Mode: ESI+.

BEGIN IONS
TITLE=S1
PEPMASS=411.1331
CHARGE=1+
411.1331 100 C17H23N4O6S+ (precursor)
204.0436 61
108.0443 39 C6H6NO+
124.0867 29 C6H10N3+
370.8819 21
94.0651 16 C6H8N+
224.0913 15 C11H14NO4+
288.0524 15
124.0392 14 C6H6NO2+
73.0286 12 C3H5O2+
END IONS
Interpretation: Ion C17H23N4O6S+, likely [M+H]+ of C17H22N4O6S; structure open. Likely class: Benzene and substituted derivatives. tR 1.2 min.
Candidates for C17H22N4O6S [M+H]+, with the chance of each: Cc1cc(C)nc(NS(=O)(=O)c2ccc(NC3OCC(O)C(O)C3O)cc2)n1 (in silico), p=20%; other, p=80%

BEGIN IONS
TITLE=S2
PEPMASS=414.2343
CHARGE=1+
89.0596 100 C4H9O2+
229.1545 93 C11H21N2O3+
70.0653 88 C4H8N+
133.0857 53
86.0964 26 C5H12N+
283.1741 26
136.0616 22 C5H6N5+
75.0555 18 C2H7N2O+
105.0699 16 C8H9+
162.0407 16 C6H4N5O+
END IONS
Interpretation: Ion C18H32N5O6+, likely [M+H]+ of C18H31N5O6; structure open. tR 1.3 min.

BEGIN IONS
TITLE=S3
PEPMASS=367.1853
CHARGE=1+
259.1437 100 C15H19N2O2+
367.1865 89 C18H27N2O6+ (precursor)
120.0806 75 C8H10N+
349.1753 52 C18H25N2O5+ (loss of H2O)
121.0646 47 C8H9O+
139.0865 43 C7H11N2O+
72.0810 39 C4H10N+
321.1223 35
289.1538 35 C16H21N2O3+ (loss of C2H6O3)
219.1495 33 C13H19N2O+
END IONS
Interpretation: Ion C18H27N2O6+, likely [M+H]+ of C18H26N2O6; structure open. tR 1.6 min.

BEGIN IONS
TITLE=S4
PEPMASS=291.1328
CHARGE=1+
130.0650 100 C9H8N+
291.1333 69 C15H19N2O4+ (precursor)
188.0703 40 C11H10NO2+
70.0654 39 C4H8N+
245.1280 37 C14H17N2O2+ (loss of CH2O2)
86.0964 24 C5H12N+
158.0600 22 C10H8NO+
121.0646 18 C8H9O+
84.0807 16 C5H10N+
273.1218 16
END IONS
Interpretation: Ion C15H19N2O4+, likely [M+H]+ of C15H18N2O4; structure open. tR 1.3 min.

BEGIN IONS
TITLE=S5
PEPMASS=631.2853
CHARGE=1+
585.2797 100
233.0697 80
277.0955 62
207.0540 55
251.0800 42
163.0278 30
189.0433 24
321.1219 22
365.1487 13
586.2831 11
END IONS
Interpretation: No confident match or formula. tR 2.9 min.

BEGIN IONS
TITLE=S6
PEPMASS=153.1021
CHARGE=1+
153.1021 100 C8H13N2O+ (precursor)
135.0915 44 C8H11N2+ (loss of H2O)
123.0915 32 C7H11N2+ (loss of CH2O)
56.9652 4
136.0755 3 C8H10NO+ (loss of NH3)
94.0650 3 C6H8N+ (loss of C2H5NO)
110.0839 3
130.0167 3
108.0806 2 C7H10N+ (loss of CH3NO)
84.0808 2 C5H10N+ (loss of C3H3NO)
END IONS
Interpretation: Ion C8H13N2O+, likely [M+H]+ of C8H12N2O; structure open. tR 0.9 min.
Candidates for C8H12N2O [M+H]+, with the chance of each: 2-(3,6-dimethylpyrazin-2-yl)ethanol, Cc1cnc(C)c(CCO)n1, p=30%; 2-(5,6-dimethylpyrazin-2-yl)ethanol, Cc1ncc(CCO)nc1C, p=7%; Cc1cnc(CCO)c(C)n1 (in silico), p=6%; other, p=57%

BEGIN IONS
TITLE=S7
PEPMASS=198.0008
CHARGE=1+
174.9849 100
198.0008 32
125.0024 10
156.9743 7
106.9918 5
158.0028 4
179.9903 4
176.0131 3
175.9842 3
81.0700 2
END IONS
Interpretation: Unknown. tR 2.5 min.

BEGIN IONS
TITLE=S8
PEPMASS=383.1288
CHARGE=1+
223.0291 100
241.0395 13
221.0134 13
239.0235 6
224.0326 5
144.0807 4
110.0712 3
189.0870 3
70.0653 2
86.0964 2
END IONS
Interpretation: No annotation. tR 1.4 min.

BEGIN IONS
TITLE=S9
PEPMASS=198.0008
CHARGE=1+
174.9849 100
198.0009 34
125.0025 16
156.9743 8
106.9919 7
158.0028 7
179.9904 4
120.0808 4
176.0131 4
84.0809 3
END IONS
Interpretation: No annotation. tR 3.0 min.

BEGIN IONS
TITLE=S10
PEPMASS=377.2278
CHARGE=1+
323.1961 100 C17H27N2O4+ (loss of 3 H2O)
178.1225 26 C11H16NO+
105.0698 23 C8H9+
164.1069 19 C10H14NO+
86.0964 16 C5H12N+
180.1381 12 C11H18NO+
214.1436 12 C11H20NO3+
72.0810 10 C4H10N+
324.1993 9
341.2072 8 C17H29N2O5+ (loss of 2 H2O)
END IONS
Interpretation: Ion C17H33N2O7+, likely [M+H]+ of C17H32N2O7; structure open. tR 1.5 min.

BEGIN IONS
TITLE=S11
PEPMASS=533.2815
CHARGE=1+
89.0596 100 C4H9O2+
133.0858 57
177.1122 15 C8H17O4+
371.2282 9 C16H35O9+
86.0963 7
437.2336 6
70.0652 5
138.0546 5
87.0440 4 C4H7O2+
72.0810 4
END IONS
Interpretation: Ion C22H45O14+, likely [M+H]+ of C22H44O14; structure open. Likely class: Organooxygen compounds. tR 2.2 min.
Candidates for C22H44O14 [M+H]+, with the chance of each: OCCOCCOCCOCCOCCOCCOCCOCCOC1OC(CO)C(O)C(O)C1O (in silico), p=19%; other, p=81%

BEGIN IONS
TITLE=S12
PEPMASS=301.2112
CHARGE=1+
142.1227 100 C8H16NO+
105.0699 42 C8H9+
70.0654 11 C4H8N+
86.0965 7 C5H12N+
84.0808 5 C5H10N+
89.0597 5
72.0810 5 C4H10N+
124.1121 5 C8H14N+
116.0705 3
143.1264 3
END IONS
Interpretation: Ion C15H29N2O4+, likely [M+H]+ of C15H28N2O4; structure open. Likely class: Carboxylic acids and derivatives. tR 2.4 min.

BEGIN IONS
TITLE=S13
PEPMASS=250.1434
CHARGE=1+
250.1435 100 C14H20NO3+ (precursor)
105.0698 90 C8H9+
134.0963 20 C9H12N+
232.1333 6 C14H18NO2+ (loss of H2O)
106.0731 4
176.1070 4
190.1225 3
192.1019 3 C11H14NO2+ (loss of C3H6O)
146.0966 2 C10H12N+
END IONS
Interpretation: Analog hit: 1-Phenethyl-4-piperidone | O=C1CCN(CCc2ccccc2)CC1 | [M+H]+ | delta +46.0055 | +CH2O2. So [M+H]+ of C14H19NO3. The scaffold is a hypothesis. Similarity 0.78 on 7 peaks. tR 1.9 min.

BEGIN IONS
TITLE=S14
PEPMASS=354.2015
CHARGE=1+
354.2027 100 C17H28N3O5+ (precursor)
144.0806 31 C10H10N+
70.0654 22 C4H8N+
110.0715 15 C5H8N3+
89.0598 14
73.0286 12 C3H5O2+
86.0964 12 C5H12N+
308.1960 12 C16H26N3O3+ (loss of CH2O2)
116.0704 12 C5H10NO2+
136.0755 11 C8H10NO+
END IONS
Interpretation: Ion formula probably C17H28N3O5+. tR 1.7 min.

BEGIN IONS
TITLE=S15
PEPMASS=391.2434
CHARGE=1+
337.2119 100 C18H29N2O4+ (loss of 3 H2O)
178.1226 42 C11H16NO+
86.0965 27 C5H12N+
214.1437 20 C11H20NO3+
180.1382 18 C11H18NO+
196.1331 11 C11H18NO2+
110.0600 11 C6H8NO+
338.2151 9
149.0233 6 C8H5O3+
355.2230 6 C18H31N2O5+ (loss of 2 H2O)
END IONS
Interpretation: Ion C18H35N2O7+, likely [M+H]+ of C18H34N2O7; structure open. Likely class: Carboxylic acids and derivatives. tR 2.5 min.

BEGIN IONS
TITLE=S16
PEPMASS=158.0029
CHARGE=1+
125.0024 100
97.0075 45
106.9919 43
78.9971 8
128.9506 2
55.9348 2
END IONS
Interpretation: Unassigned. tR 2.5 min.

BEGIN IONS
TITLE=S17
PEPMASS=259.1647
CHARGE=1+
100.0756 100 C5H10NO+
86.0964 22 C5H12N+
84.0808 18 C5H10N+
259.1651 17 C12H23N2O4+ (precursor)
132.1018 16 C6H14NO2+
72.0810 11 C4H10N+
248.9401 8
213.1597 7 C11H21N2O2+ (loss of CH2O2)
129.1021 5 C6H13N2O+
70.0654 5 C4H8N+
END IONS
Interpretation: Level 3: related to the [M+H]+ ion of Thr-Ile, CCC(C)C(NC(=O)C(N)C(C)O)C(=O)O, with +C2H2 (+26.0157 Da). That gives C12H22N2O4 ([M+H]+). Probably C2H2 more (two carbons and a double bond); the site is not known. The scaffold is a hypothesis. tR 1.1 min.

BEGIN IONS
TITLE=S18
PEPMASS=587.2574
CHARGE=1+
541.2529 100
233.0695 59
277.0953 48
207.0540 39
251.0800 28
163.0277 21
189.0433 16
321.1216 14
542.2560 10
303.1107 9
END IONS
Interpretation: Unknown. tR 2.8 min.

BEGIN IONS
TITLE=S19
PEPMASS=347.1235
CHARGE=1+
347.1240 100 C17H19N2O6+ (precursor)
287.1023 29 C15H15N2O4+ (loss of C2H4O2)
241.0968 25 C14H13N2O2+
284.0905 24 C16H14NO4+ (loss of CH5NO2)
301.1176 24 C16H17N2O4+ (loss of CH2O2)
226.0864 21 C14H12NO2+
116.0705 21 C5H10NO2+
268.0962 18 C16H14NO3+ (loss of CH5NO3)
70.0654 18 C4H8N+
166.0498 16 C8H8NO3+
END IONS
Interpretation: Ion formula probably C17H19N2O6+. tR 2.4 min.

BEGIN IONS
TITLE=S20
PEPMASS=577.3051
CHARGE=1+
89.0597 100 C4H9O2+
133.0859 62
177.1121 14 C8H17O4+
415.2534 7 C18H39O10+
87.0441 6 C4H7O2+
107.0704 3
447.3458 2
221.1385 2
131.0702 2
END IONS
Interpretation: Ion C24H49O15+, likely [M+H]+ of C24H48O15; structure open. Likely class: Organooxygen compounds. tR 2.4 min.
Candidates for C24H48O15 [M+H]+, with the chance of each: OCCOCCOCCOCCOCCOCCOCCOCCOCCOC1OC(CO)C(O)C(O)C1O (in silico), p=22%; other, p=78%

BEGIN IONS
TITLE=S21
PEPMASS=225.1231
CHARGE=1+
225.1240 100 C11H17N2O3+ (precursor)
179.1177 90 C10H15N2O+ (loss of CH2O2)
98.0600 24 C5H8NO+
70.0654 23 C4H8N+
84.0808 20 C5H10N+
120.0807 18 C8H10N+
116.0705 17 C5H10NO2+
197.1281 12 C10H17N2O2+ (loss of CO)
82.0652 12 C5H8N+
161.1071 11 C10H13N2+ (loss of CH2O2 + H2O)
END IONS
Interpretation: Ion C11H17N2O3+, likely [M+H]+ of C11H16N2O3; structure open. tR 1.3 min.

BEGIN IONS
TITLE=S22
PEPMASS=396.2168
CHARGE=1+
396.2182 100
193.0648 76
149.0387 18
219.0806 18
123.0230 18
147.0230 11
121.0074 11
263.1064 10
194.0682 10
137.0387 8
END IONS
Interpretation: No confident match or formula. tR 2.4 min.

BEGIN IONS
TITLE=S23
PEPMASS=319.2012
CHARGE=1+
227.1544 100 C15H19N2+ (loss of C3H8O3)
301.1900 75 C18H25N2O2+ (loss of H2O)
319.2010 27 C18H27N2O3+ (precursor)
159.0918 24 C10H11N2+
301.1542 21
105.0699 21 C8H9+
86.0965 20 C5H12N+
144.0808 17 C10H10N+
158.0813 16 C7H12NO3+
188.0706 11 C11H10NO2+
END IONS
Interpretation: Best formula C18H26N2O3 as [M+H]+; not identified further. tR 3.0 min.

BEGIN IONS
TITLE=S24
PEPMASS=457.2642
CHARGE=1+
87.0441 100 C4H7O2+
89.0597 29 C4H9O2+
133.0858 14
115.0753 8 C6H11O2+
86.0965 4
131.0702 3
177.1120 3
73.0286 2
END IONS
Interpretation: Ion formula C20H41O11+; adduct and structure open. Likely class: Organooxygen compounds. tR 3.0 min.

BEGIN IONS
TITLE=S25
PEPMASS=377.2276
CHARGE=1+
323.1961 100 C17H27N2O4+ (loss of 3 H2O)
164.1069 43 C10H14NO+
200.1276 17 C10H18NO3+
72.0810 17 C4H10N+
86.0964 13 C5H12N+
166.1226 12 C10H16NO+
324.1993 9
182.1175 8 C10H16NO2+
129.0657 8 C5H9N2O2+
260.1384 7
END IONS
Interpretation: Ion C17H33N2O7+, likely [M+H]+ of C17H32N2O7; structure open. tR 2.0 min.

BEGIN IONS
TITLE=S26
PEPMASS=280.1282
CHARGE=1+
120.0807 100 C8H10N+
166.0861 51 C9H12NO2+
136.0617 29
162.0410 22
177.1020 22 C10H13N2O+
70.0654 20 C4H8N+
200.0706 19 C12H10NO2+ (loss of CH8N2O2)
86.0965 17 C5H12N+
87.0553 15 C3H7N2O+
84.0808 14 C5H10N+
END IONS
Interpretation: Ion C13H18N3O4+, likely [M+H]+ of C13H17N3O4; structure open. Likely class: Carboxylic acids and derivatives. tR 0.9 min.
Candidates for C13H17N3O4 [M+H]+, with the chance of each: Gly-Gly-Phe, NCC(=O)NCC(=O)NC(Cc1ccccc1)C(=O)O, p=24%; other, p=76%

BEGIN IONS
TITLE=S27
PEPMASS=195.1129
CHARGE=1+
149.1074 100 C9H13N2+ (loss of CH2O2)
195.1122 19 C10H15N2O2+ (precursor)
89.0597 14
150.1108 5
70.0654 3
84.0808 3
133.0858 3
86.0965 3
98.0599 2
150.0921 2
END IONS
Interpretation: Ion C10H15N2O2+, likely [M+H]+ of C10H14N2O2; structure open. tR 2.9 min.

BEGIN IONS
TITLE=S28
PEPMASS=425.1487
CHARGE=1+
425.1486 100 C18H25N4O6S+ (precursor)
204.0436 75
75.0442 44 C3H7O2+
108.0443 42 C6H6NO+
124.0868 41 C6H10N3+
156.0112 29 C6H6NO2S+
94.0651 22 C6H8N+
92.0494 16 C6H6N+
238.1072 16 C12H16NO4+
124.0392 16 C6H6NO2+
END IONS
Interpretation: Ion C18H25N4O6S+, likely [M+H]+ of C18H24N4O6S; structure open. tR 2.0 min.
Candidates for C18H24N4O6S [M+H]+, with the chance of each: Cc1cc(C)nc(NS(=O)(=O)c2ccc(NC3OC(C)C(O)C(O)C3O)cc2)n1 (in silico), p=21%; other, p=79%

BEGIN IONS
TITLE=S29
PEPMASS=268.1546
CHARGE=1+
250.1434 100 C14H20NO3+ (loss of H2O)
105.0698 46 C8H9+
134.0963 17 C9H12N+
251.1469 7
232.1330 5 C14H18NO2+ (loss of 2 H2O)
120.0807 5
268.1534 5 C14H22NO4+ (precursor)
176.1069 4 C11H14NO+ (loss of C3H8O3)
110.0712 3
192.1016 3
END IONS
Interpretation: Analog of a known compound (OCC(O)C(O)C(O)C(CO)NCCc1ccccc1); mass difference -18.0106, -H2O. Ion formula C14H22NO4+. Reads as water lost: an anhydro form, or an in-source dehydration ion of the same compound. The formula is firmer than the structure. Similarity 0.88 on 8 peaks. tR 1.4 min.

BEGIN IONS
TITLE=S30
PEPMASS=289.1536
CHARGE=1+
144.0808 100 C10H10N+
185.1073 21 C12H13N2+
272.1274 16 C16H18NO3+ (loss of NH3)
260.1277 11 C15H18NO3+ (loss of CH3N)
158.0813 9 C7H12NO3+
156.0809 8 C11H10N+
72.0810 8 C4H10N+
186.0912 6 C12H12NO+
129.1022 6 C6H13N2O+
86.0965 5 C5H12N+
END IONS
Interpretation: Ion formula probably C16H21N2O3+. tR 2.4 min.

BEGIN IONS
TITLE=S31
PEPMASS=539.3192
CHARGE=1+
211.1442 100 C11H19N2O2+
183.1492 96 C10H19N2O+
70.0654 90 C4H8N+
116.0706 49 C5H10NO2+
326.2070 43 C16H28N3O4+
186.1237 42 C8H16N3O2+
86.0965 29 C5H12N+
72.0811 21 C4H10N+
138.0550 19 C7H8NO2+
214.1185 17 C9H16N3O3+
END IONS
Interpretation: Ion C25H43N6O7+, likely [M+H]+ of C25H42N6O7; structure open. Likely class: Polypeptides. tR 3.0 min.
Candidates for C25H42N6O7 [M+H]+, with the chance of each: CCC(C)C(NC(=O)C1CCCN1C(=O)C(NC(=O)C(N)CC(N)=O)C(C)C)C(=O)N1CCCC1C(=O)O (in silico), p=8%; CC(C)CC(NC(=O)C1CCCN1C(=O)C(NC(=O)C(N)CC(N)=O)C(C)C)C(=O)N1CCCC1C(=O)O (in silico), p=5%; other, p=87%

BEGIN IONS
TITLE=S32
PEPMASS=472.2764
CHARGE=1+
173.0920 100 C7H13N2O3+
70.0654 39 C4H8N+
86.0964 28 C5H12N+
159.1127 27 C7H15N2O2+
187.1075 24 C8H15N2O3+
286.1752 7 C13H24N3O4+
72.0809 4 C4H10N+
174.0957 4
116.0706 3
300.1904 3
END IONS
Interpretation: Ion C21H38N5O7+, likely [M+H]+ of C21H37N5O7; structure open. tR 2.5 min.

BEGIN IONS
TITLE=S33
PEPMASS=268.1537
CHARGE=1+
105.0698 100 C8H9+
250.1433 66 C14H20NO3+ (loss of H2O)
164.1068 16 C10H14NO+
110.0711 15
268.1537 14 C14H22NO4+ (precursor)
232.1329 10 C14H18NO2+ (loss of 2 H2O)
176.1068 10 C11H14NO+ (loss of C3H8O3)
74.0602 9
204.1381 9
134.0962 6 C9H12N+
END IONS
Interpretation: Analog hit: a known compound | OCC(O)C(O)C(O)C(CO)NCCc1ccccc1 | [M+H]+ | delta -18.0106 | -H2O. That gives C14H22NO4+. Suggests water lost: an anhydro form, or an in-source dehydration ion of the same compound. The link is tentative. tR 0.9 min.

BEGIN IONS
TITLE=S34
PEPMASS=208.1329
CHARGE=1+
121.0647 100 C8H9O+ (loss of C4H9NO)
84.9597 24
112.0755 23 C6H10NO+ (loss of C6H8O)
184.9691 23
84.0808 22 C5H10N+
203.9382 18
208.1326 12 C12H18NO2+ (precursor)
86.0964 12 C5H12N+
70.0654 10 C4H8N+
185.9276 8
END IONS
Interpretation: Ion formula C12H18NO2+; adduct and structure open. tR 1.4 min.

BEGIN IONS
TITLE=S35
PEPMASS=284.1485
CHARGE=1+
266.1381 100 C14H20NO4+ (loss of H2O)
105.0697 42 C8H9+
134.0962 36 C9H12N+
248.1277 21 C14H18NO3+ (loss of 2 H2O)
200.1066 16
284.1483 12 C14H22NO5+ (precursor)
267.1413 7
122.0962 3 C8H12N+
89.0596 2
END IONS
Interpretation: Level 3: related to the [M+H]+ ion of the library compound, OCC(O)C(O)C(O)C(CO)NCCc1ccccc1, with -H2 (-2.0157 Da). That gives C14H21NO5 ([M+H]+). Suggests two fewer hydrogens (one more ring or double bond). The scaffold is a hypothesis. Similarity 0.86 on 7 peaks. tR 0.9 min.

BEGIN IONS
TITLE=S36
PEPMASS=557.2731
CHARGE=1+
213.1234 100 C10H17N2O3+
70.0654 87 C4H8N+
155.0815 80 C7H11N2O2+
127.0866 76 C6H11N2O+
159.0917 48 C10H11N2+
270.1447 44 C12H20N3O4+
116.0706 24 C5H10NO2+
130.0651 13 C9H8N+
170.0600 6 C11H8NO+
214.1266 5
END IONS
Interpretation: Ion C27H37N6O7+, likely [M+H]+ of C27H36N6O7; structure open. Likely class: Polypeptides. tR 2.6 min.
Candidates for C27H36N6O7 [M+H]+, with the chance of each: CC(O)C(NC(=O)C(N)Cc1c[nH]c2ccccc12)C(=O)NCC(=O)N1CCCC1C(=O)N1CCCC1C(=O)O (in silico), p=22%; other, p=78%

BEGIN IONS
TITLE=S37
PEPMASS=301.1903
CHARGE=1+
105.0699 100 C8H9+
301.1898 65 C18H25N2O2+ (precursor)
142.1227 40 C8H16NO+
159.0917 8 C10H11N2+
70.0654 5 C4H8N+
106.0732 4
179.1179 4 C10H15N2O+
227.1542 4
116.0705 3
285.1226 3
END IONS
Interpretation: Ion formula C18H25N2O2+; adduct and structure open. tR 2.5 min.

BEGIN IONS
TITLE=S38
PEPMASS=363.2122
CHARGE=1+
309.1800 100 C16H25N2O4+ (loss of 3 H2O)
164.1069 33 C10H14NO+
105.0698 29 C8H9+
86.0965 22 C5H12N+
72.0810 22 C4H10N+
200.1278 20 C10H18NO3+
150.0911 17 C9H12NO+
166.1227 11 C10H16NO+
159.0918 11 C10H11N2+
217.1061 11 C10H17O5+
END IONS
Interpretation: Ion C16H31N2O7+, likely [M+H]+ of C16H30N2O7; structure open. tR 1.0 min.

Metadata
Organism or sample type: Homo sapiens
Acquired on: Q Exactive
Study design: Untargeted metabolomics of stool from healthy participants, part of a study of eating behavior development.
Clinical group: healthy
Extract: ethanol-water (9:1)
Method: C18 RP-UHPLC, Q Exactive, positive mode
Material: stool
Project: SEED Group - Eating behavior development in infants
Tags: Metabolomics
